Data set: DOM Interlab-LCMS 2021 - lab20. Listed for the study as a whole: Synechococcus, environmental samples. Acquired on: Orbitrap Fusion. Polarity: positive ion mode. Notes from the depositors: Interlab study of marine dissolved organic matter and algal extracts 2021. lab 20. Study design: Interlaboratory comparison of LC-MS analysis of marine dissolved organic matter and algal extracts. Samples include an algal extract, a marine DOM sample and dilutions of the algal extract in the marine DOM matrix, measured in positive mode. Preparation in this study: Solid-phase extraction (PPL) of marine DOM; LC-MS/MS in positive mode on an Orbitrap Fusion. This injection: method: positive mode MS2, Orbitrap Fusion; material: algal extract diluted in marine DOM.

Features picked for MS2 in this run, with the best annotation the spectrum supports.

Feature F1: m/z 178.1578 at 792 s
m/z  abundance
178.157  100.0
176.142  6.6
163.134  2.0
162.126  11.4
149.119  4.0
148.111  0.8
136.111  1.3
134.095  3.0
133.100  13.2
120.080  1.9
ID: The ion is C12H20N+. Likely class: Benzene and substituted derivatives. Confidence 1.00.
Peaks: 120.080 C8H10N+ (C4H10 lost); 133.100 C10H13+ (C2H7N lost); 134.095 C9H12N+ (C3H8 lost); 136.111 C9H14N+ (C3H6 lost); 148.111 C10H14N+ (C2H6 lost); 149.119 C10H15N+•; 162.126 C11H16N+ (CH4 lost); 163.134 C11H17N+•; 178.157 precursor

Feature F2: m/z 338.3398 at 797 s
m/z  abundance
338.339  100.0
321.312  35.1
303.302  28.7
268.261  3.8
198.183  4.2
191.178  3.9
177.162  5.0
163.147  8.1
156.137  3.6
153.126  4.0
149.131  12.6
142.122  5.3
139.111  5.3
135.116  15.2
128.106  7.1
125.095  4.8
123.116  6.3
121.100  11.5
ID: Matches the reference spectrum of FA 22:1 amide: C22H43NO, ion [M+H]+. Belongs to fatty acid amide.
Peaks: 121.100 C9H13+; 123.116 C9H15+; 128.106 C7H14NO+; 135.116 C10H15+; 139.111 C9H15O+; 142.122 C8H16NO+; 149.131 C11H17+; 153.126 C10H17O+; 156.137 C9H18NO+; 163.147 C12H19+; 177.162 C13H21+; 198.183 C12H24NO+; 268.261 C17H34NO+ (C5H10 lost); 303.302 C22H39+ (H2O + NH3 lost); 321.312 C22H41O+ (NH3 lost); 338.339 precursor

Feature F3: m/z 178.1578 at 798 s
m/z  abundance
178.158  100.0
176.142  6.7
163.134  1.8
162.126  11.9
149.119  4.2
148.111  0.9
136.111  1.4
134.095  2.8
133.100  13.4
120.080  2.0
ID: The ion is C12H20N+. Likely class: Benzene and substituted derivatives. Confidence 1.00.
Peaks: 120.080 C8H10N+ (C4H10 lost); 133.100 C10H13+ (C2H7N lost); 134.095 C9H12N+ (C3H8 lost); 136.111 C9H14N+ (C3H6 lost); 148.111 C10H14N+ (C2H6 lost); 149.119 C10H15N+•; 162.126 C11H16N+ (CH4 lost); 163.134 C11H17N+•; 178.158 precursor

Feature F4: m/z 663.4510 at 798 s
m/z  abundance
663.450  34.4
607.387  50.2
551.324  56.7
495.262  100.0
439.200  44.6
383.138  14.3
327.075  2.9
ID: Level 2: Tris(2,4-di-tert-butylphenyl)phosphate | C42H63O4P | [M+H]+ | CC(C)(C)c1ccc(OP(=O)(Oc2ccc(C(C)(C)C)cc2C(C)(C)C)Oc2ccc(C(C)(C)C)cc2C(C)(C)C)c(C(C)(C)C)c1. Class: Organic acids and derivatives > Organic phosphoric acids and derivatives.
Peaks: 383.138 C22H24O4P+; 439.200 C26H32O4P+; 495.262 C30H40O4P+; 551.324 C34H48O4P+; 607.387 C38H56O4P+ (C4H8 lost); 663.450 precursor

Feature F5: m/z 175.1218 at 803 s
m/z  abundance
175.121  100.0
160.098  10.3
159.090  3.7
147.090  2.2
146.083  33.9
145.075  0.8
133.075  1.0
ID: C11H15N2+; most likely C11H14N2 as [M+H]+. No structure assigned. Confidence 0.91.
Peaks: 146.083 C9H10N2+•; 147.090 C9H11N2+ (C2H4 lost); 159.090 C10H11N2+ (CH4 lost); 160.098 C10H12N2+•; 175.121 precursor
Possible structures (probability): 6-methyl-2-propyl-1H-benzimidazole, CCCc1nc2ccc(C)cc2[nH]1 as [M+H]+ 0.19; 1-ethyl-2,3-dimethylbenzimidazol-3-ium, CCn1c(C)[n+](C)c2ccccc21 as [M]+ 0.03; not listed 0.78

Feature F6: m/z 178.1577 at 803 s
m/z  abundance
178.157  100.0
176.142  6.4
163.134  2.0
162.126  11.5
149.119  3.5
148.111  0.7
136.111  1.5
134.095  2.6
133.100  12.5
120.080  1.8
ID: C12H20N+; most likely C12H19N as [M+H]+. No structure assigned. Likely class: Benzene and substituted derivatives. Confidence 0.97.
Peaks: 120.080 C8H10N+ (C4H10 lost); 133.100 C10H13+ (C2H7N lost); 134.095 C9H12N+ (C3H8 lost); 136.111 C9H14N+ (C3H6 lost); 148.111 C10H14N+ (C2H6 lost); 149.119 C10H15N+•; 162.126 C11H16N+ (CH4 lost); 163.134 C11H17N+•; 178.157 precursor
Possible structures for C12H19N [M+H]+ (probability): 2,6-Diisopropylaniline, CC(C)c1cccc(C(C)C)c1N 0.30; not listed 0.70

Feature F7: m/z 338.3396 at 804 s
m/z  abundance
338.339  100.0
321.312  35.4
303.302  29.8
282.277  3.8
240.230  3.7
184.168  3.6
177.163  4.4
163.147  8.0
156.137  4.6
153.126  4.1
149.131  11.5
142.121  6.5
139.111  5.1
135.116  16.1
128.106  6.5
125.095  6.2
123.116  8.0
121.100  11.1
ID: Lipid FA 22:1 amide (C22H43NO, [M+H]+), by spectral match. Class: fatty acid amide.
Peaks: 121.100 C9H13+; 123.116 C9H15+; 128.106 C7H14NO+; 135.116 C10H15+; 139.111 C9H15O+; 142.121 C8H16NO+; 149.131 C11H17+; 153.126 C10H17O+; 156.137 C9H18NO+; 163.147 C12H19+; 177.163 C13H21+; 184.168 C11H22NO+; 240.230 C15H30NO+ (C7H14 lost); 282.277 C18H36NO+ (C4H8 lost); 303.302 C22H39+ (H2O + NH3 lost); 321.312 C22H41O+ (NH3 lost); 338.339 precursor

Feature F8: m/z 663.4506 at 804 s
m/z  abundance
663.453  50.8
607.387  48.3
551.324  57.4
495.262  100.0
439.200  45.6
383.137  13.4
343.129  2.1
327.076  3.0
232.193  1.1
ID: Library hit: Tris(2,4-di-tert-butylphenyl)phosphate; C42H63O4P; [M+H]+; CC(C)(C)c1ccc(OP(=O)(Oc2ccc(C(C)(C)C)cc2C(C)(C)C)Oc2ccc(C(C)(C)C)cc2C(C)(C)C)c(C(C)(C)C)c1. Class: Organic phosphoric acids and derivatives.
Peaks: 383.137 C22H24O4P+; 439.200 C26H32O4P+; 495.262 C30H40O4P+; 551.324 C34H48O4P+; 607.387 C38H56O4P+ (C4H8 lost); 663.453 precursor

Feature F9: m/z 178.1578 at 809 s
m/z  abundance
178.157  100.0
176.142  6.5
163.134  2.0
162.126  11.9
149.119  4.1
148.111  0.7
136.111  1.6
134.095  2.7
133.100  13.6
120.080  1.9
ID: C12H20N+; most likely C12H19N as [M+H]+. No structure assigned. Likely class: Benzene and substituted derivatives. Confidence 0.97.
Peaks: 120.080 C8H10N+ (C4H10 lost); 133.100 C10H13+ (C2H7N lost); 134.095 C9H12N+ (C3H8 lost); 136.111 C9H14N+ (C3H6 lost); 148.111 C10H14N+ (C2H6 lost); 149.119 C10H15N+•; 162.126 C11H16N+ (CH4 lost); 163.134 C11H17N+•; 178.157 precursor
Possible structures for C12H19N [M+H]+ (probability): 2,6-Diisopropylaniline, CC(C)c1cccc(C(C)C)c1N 0.30; not listed 0.70

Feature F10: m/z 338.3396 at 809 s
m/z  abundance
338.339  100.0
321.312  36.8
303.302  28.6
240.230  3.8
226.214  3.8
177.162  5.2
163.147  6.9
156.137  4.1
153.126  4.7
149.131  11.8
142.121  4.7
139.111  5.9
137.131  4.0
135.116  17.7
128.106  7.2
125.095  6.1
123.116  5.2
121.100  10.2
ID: Lipid FA 22:1 amide (C22H43NO, [M+H]+), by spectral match. Compound class: fatty acid amide.
Peaks: 121.100 C9H13+; 123.116 C9H15+; 128.106 C7H14NO+; 135.116 C10H15+; 137.131 C10H17+; 139.111 C9H15O+; 142.121 C8H16NO+; 149.131 C11H17+; 153.126 C10H17O+; 156.137 C9H18NO+; 163.147 C12H19+; 177.162 C13H21+; 226.214 C14H28NO+; 240.230 C15H30NO+ (C7H14 lost); 303.302 C22H39+ (H2O + NH3 lost); 321.312 C22H41O+ (NH3 lost); 338.339 precursor

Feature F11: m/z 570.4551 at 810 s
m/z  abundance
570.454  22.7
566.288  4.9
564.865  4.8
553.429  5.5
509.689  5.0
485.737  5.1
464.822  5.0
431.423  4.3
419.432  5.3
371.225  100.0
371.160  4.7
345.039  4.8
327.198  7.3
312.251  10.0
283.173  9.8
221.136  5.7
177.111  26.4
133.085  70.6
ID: C29H64NO9+; most likely C29H60O9 as [M+NH4]+. No structure assigned. Confidence 0.91.
Peaks: 133.085 C6H13O3+; 177.111 C8H17O4+; 221.136 C10H21O5+; 283.173 C12H27O7+; 312.251 C18H34NO3+; 327.198 C14H31O8+; 371.225 C16H35O9+; 570.454 precursor
Possible structures for C29H60O9 [M+NH4]+ (probability): CCCCCCCCCCCC(C)OCCOCCOCCOCCOCCOCCOCCOCCO 0.23; CCCCCCCCCCCCCOCCOCCOCCOCCOCCOCCOCCOCCO 0.06; CCCCCCC(CCCCCC)OCCOCCOCCOCCOCCOCCOCCOCCO (in silico) 0.03; not listed 0.68

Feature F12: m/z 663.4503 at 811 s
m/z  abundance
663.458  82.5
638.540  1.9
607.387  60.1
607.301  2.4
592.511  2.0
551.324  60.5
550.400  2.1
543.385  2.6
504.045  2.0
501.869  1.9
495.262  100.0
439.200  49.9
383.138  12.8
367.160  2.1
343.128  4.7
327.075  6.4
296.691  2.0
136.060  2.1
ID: Level 2: Tris(2,4-di-tert-butylphenyl)phosphate | C42H63O4P | [M+H]+ | CC(C)(C)c1ccc(OP(=O)(Oc2ccc(C(C)(C)C)cc2C(C)(C)C)Oc2ccc(C(C)(C)C)cc2C(C)(C)C)c(C(C)(C)C)c1. Compound class: Organic acids and derivatives / Organic phosphoric acids and derivatives.
Peaks: 383.138 C22H24O4P+; 439.200 C26H32O4P+; 495.262 C30H40O4P+; 551.324 C34H48O4P+; 607.387 C38H56O4P+ (C4H8 lost)

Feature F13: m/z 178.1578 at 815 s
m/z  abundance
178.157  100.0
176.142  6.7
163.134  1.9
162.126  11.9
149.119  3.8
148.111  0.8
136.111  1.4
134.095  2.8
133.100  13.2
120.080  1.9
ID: C12H20N+; most likely C12H19N as [M+H]+. No structure assigned. Likely class: Benzene and substituted derivatives. Confidence 0.97.
Peaks: 120.080 C8H10N+ (C4H10 lost); 133.100 C10H13+ (C2H7N lost); 134.095 C9H12N+ (C3H8 lost); 136.111 C9H14N+ (C3H6 lost); 148.111 C10H14N+ (C2H6 lost); 149.119 C10H15N+•; 162.126 C11H16N+ (CH4 lost); 163.134 C11H17N+•; 178.157 precursor
Possible structures for C12H19N [M+H]+ (probability): 2,6-Diisopropylaniline, CC(C)c1cccc(C(C)C)c1N 0.30; not listed 0.70

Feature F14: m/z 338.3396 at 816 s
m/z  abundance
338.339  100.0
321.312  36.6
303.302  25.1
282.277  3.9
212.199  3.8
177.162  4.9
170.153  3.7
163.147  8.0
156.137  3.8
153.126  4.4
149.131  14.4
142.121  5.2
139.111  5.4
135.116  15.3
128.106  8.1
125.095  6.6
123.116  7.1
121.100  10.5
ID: Lipid FA 22:1 amide (C22H43NO, [M+H]+), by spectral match. Belongs to fatty acid amide.
Peaks: 121.100 C9H13+; 123.116 C9H15+; 128.106 C7H14NO+; 135.116 C10H15+; 139.111 C9H15O+; 142.121 C8H16NO+; 149.131 C11H17+; 153.126 C10H17O+; 156.137 C9H18NO+; 163.147 C12H19+; 170.153 C10H20NO+; 177.162 C13H21+; 212.199 C13H26NO+; 282.277 C18H36NO+ (C4H8 lost); 303.302 C22H39+ (H2O + NH3 lost); 321.312 C22H41O+ (NH3 lost); 338.339 precursor

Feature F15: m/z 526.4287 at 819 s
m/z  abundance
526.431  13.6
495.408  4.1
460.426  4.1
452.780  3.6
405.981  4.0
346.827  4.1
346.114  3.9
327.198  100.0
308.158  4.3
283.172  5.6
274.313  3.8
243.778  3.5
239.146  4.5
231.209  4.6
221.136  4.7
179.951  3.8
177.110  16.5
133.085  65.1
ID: C27H60NO8+; most likely C27H56O8 as [M+NH4]+. No structure assigned. Likely class: Organooxygen compounds. Confidence 0.94.
Peaks: 231.209 C17H27+; 239.146 C10H23O6+; 283.172 C12H27O7+; 327.198 C14H31O8+; 526.431 precursor
Possible structures for C27H56O8 [M+NH4]+ (probability): CCCCCCCCCCCCCOCCOCCOCCOCCOCCOCCOCCO 0.17; CCCCCCCCCCCC(C)OCCOCCOCCOCCOCCOCCOCCO (in silico) 0.09; not listed 0.74

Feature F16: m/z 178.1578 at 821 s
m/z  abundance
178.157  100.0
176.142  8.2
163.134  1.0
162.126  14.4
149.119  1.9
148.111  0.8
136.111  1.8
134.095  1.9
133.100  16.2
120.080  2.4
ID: C12H20N+; most likely C12H19N as [M+H]+. No structure assigned. Likely class: Benzene and substituted derivatives. Confidence 0.98.
Peaks: 120.080 C8H10N+ (C4H10 lost); 133.100 C10H13+ (C2H7N lost); 134.095 C9H12N+ (C3H8 lost); 136.111 C9H14N+ (C3H6 lost); 148.111 C10H14N+ (C2H6 lost); 149.119 C10H15N+•; 162.126 C11H16N+ (CH4 lost); 178.157 precursor
Possible structures for C12H19N [M+H]+ (probability): 2,6-Diisopropylaniline, CC(C)c1cccc(C(C)C)c1N 0.31; not listed 0.69

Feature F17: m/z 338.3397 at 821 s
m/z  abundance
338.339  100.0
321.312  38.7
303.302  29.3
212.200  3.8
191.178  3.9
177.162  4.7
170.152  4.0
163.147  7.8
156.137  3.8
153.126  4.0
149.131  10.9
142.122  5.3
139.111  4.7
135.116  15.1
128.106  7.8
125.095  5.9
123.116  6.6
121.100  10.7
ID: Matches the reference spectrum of FA 22:1 amide: C22H43NO, ion [M+H]+. Compound class: fatty acid amide.
Peaks: 121.100 C9H13+; 123.116 C9H15+; 128.106 C7H14NO+; 135.116 C10H15+; 139.111 C9H15O+; 142.122 C8H16NO+; 149.131 C11H17+; 153.126 C10H17O+; 156.137 C9H18NO+; 163.147 C12H19+; 170.152 C10H20NO+; 177.162 C13H21+; 212.200 C13H26NO+; 303.302 C22H39+ (H2O + NH3 lost); 321.312 C22H41O+ (NH3 lost); 338.339 precursor

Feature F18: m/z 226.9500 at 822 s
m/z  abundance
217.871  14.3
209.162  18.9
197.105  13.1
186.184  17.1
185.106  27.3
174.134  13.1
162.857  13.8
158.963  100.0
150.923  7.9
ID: No confident match or formula.

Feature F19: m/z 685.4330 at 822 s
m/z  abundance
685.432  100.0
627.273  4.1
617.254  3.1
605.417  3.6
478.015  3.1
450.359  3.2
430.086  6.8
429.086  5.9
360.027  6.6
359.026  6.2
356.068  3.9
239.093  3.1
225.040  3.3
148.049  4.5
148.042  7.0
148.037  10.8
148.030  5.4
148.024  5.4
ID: Not annotated.

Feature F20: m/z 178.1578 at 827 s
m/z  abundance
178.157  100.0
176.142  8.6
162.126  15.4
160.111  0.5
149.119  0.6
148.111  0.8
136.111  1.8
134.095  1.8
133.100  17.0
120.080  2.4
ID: C12H20N+; most likely C12H19N as [M+H]+. No structure assigned. Likely class: Benzene and substituted derivatives. Confidence 0.98.
Peaks: 120.080 C8H10N+ (C4H10 lost); 133.100 C10H13+ (C2H7N lost); 134.095 C9H12N+ (C3H8 lost); 136.111 C9H14N+ (C3H6 lost); 148.111 C10H14N+ (C2H6 lost); 162.126 C11H16N+ (CH4 lost); 178.157 precursor
Possible structures for C12H19N [M+H]+ (probability): 2,6-Diisopropylaniline, CC(C)c1cccc(C(C)C)c1N 0.31; not listed 0.69

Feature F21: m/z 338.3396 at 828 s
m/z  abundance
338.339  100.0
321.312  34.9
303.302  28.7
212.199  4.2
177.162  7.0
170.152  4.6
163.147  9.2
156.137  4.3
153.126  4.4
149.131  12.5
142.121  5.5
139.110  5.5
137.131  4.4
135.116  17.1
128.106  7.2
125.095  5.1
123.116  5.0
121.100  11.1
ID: FA 22:1 amide, C22H43NO, [M+H]+ (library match). Compound class: fatty acid amide.
Peaks: 121.100 C9H13+; 123.116 C9H15+; 128.106 C7H14NO+; 135.116 C10H15+; 137.131 C10H17+; 139.110 C9H15O+; 142.121 C8H16NO+; 149.131 C11H17+; 153.126 C10H17O+; 156.137 C9H18NO+; 163.147 C12H19+; 170.152 C10H20NO+; 177.162 C13H21+; 212.199 C13H26NO+; 303.302 C22H39+ (H2O + NH3 lost); 321.312 C22H41O+ (NH3 lost); 338.339 precursor

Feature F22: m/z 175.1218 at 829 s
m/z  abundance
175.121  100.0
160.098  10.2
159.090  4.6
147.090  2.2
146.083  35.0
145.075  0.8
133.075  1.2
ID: C11H15N2+; most likely C11H14N2 as [M+H]+. No structure assigned. Confidence 0.91.
Peaks: 146.083 C9H10N2+•; 147.090 C9H11N2+ (C2H4 lost); 159.090 C10H11N2+ (CH4 lost); 160.098 C10H12N2+•; 175.121 precursor
Possible structures (probability): 6-methyl-2-propyl-1H-benzimidazole, CCCc1nc2ccc(C)cc2[nH]1 as [M+H]+ 0.19; 1-ethyl-2,3-dimethylbenzimidazol-3-ium, CCn1c(C)[n+](C)c2ccccc21 as [M]+ 0.03; not listed 0.78

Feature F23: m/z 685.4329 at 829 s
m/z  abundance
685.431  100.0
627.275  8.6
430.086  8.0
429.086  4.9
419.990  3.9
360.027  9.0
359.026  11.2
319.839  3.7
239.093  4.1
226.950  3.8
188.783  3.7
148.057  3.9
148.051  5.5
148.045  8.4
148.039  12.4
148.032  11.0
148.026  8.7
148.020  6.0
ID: Unknown.

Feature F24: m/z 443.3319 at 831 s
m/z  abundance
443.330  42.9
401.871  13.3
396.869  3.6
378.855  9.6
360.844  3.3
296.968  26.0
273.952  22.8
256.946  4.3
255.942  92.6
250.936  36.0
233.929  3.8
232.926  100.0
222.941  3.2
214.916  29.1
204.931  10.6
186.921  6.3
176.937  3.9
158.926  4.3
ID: Unassigned.

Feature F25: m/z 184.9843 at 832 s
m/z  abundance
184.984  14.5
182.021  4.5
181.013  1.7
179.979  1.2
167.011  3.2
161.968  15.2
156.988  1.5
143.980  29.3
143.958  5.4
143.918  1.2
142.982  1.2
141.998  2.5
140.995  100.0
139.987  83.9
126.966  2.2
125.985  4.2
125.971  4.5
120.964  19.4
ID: Unassigned.

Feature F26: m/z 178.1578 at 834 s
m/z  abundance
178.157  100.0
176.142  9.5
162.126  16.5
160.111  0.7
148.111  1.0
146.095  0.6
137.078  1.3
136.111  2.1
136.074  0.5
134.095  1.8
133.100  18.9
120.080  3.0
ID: C12H20N+; most likely C12H19N as [M+H]+. No structure assigned. Likely class: Benzene and substituted derivatives. Confidence 0.98.
Peaks: 120.080 C8H10N+ (C4H10 lost); 133.100 C10H13+ (C2H7N lost); 134.095 C9H12N+ (C3H8 lost); 136.111 C9H14N+ (C3H6 lost); 148.111 C10H14N+ (C2H6 lost); 162.126 C11H16N+ (CH4 lost); 178.157 precursor
Possible structures for C12H19N [M+H]+ (probability): 2,6-Diisopropylaniline, CC(C)c1cccc(C(C)C)c1N 0.31; not listed 0.69

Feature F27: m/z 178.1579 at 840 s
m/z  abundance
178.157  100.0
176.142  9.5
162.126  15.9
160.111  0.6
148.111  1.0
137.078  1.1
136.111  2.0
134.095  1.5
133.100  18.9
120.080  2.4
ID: C12H20N+; most likely C12H19N as [M+H]+. No structure assigned. Likely class: Benzene and substituted derivatives. Confidence 0.98.
Peaks: 120.080 C8H10N+ (C4H10 lost); 133.100 C10H13+ (C2H7N lost); 134.095 C9H12N+ (C3H8 lost); 136.111 C9H14N+ (C3H6 lost); 148.111 C10H14N+ (C2H6 lost); 162.126 C11H16N+ (CH4 lost); 178.157 precursor
Possible structures for C12H19N [M+H]+ (probability): 2,6-Diisopropylaniline, CC(C)c1cccc(C(C)C)c1N 0.31; not listed 0.69

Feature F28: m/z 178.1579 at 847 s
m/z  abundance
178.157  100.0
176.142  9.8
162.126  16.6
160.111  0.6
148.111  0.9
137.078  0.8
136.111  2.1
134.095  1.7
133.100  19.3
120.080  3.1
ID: C12H20N+; most likely C12H19N as [M+H]+. No structure assigned. Likely class: Benzene and substituted derivatives. Confidence 0.98.
Peaks: 120.080 C8H10N+ (C4H10 lost); 133.100 C10H13+ (C2H7N lost); 134.095 C9H12N+ (C3H8 lost); 136.111 C9H14N+ (C3H6 lost); 148.111 C10H14N+ (C2H6 lost); 162.126 C11H16N+ (CH4 lost); 178.157 precursor
Possible structures for C12H19N [M+H]+ (probability): 2,6-Diisopropylaniline, CC(C)c1cccc(C(C)C)c1N 0.31; not listed 0.69

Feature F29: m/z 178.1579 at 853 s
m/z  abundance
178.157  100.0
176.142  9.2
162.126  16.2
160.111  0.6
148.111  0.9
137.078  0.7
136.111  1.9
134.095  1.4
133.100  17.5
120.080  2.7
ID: C12H20N+; most likely C12H19N as [M+H]+. No structure assigned. Likely class: Benzene and substituted derivatives. Confidence 0.98.
Peaks: 120.080 C8H10N+ (C4H10 lost); 133.100 C10H13+ (C2H7N lost); 134.095 C9H12N+ (C3H8 lost); 136.111 C9H14N+ (C3H6 lost); 148.111 C10H14N+ (C2H6 lost); 162.126 C11H16N+ (CH4 lost); 178.157 precursor
Possible structures for C12H19N [M+H]+ (probability): 2,6-Diisopropylaniline, CC(C)c1cccc(C(C)C)c1N 0.31; not listed 0.69
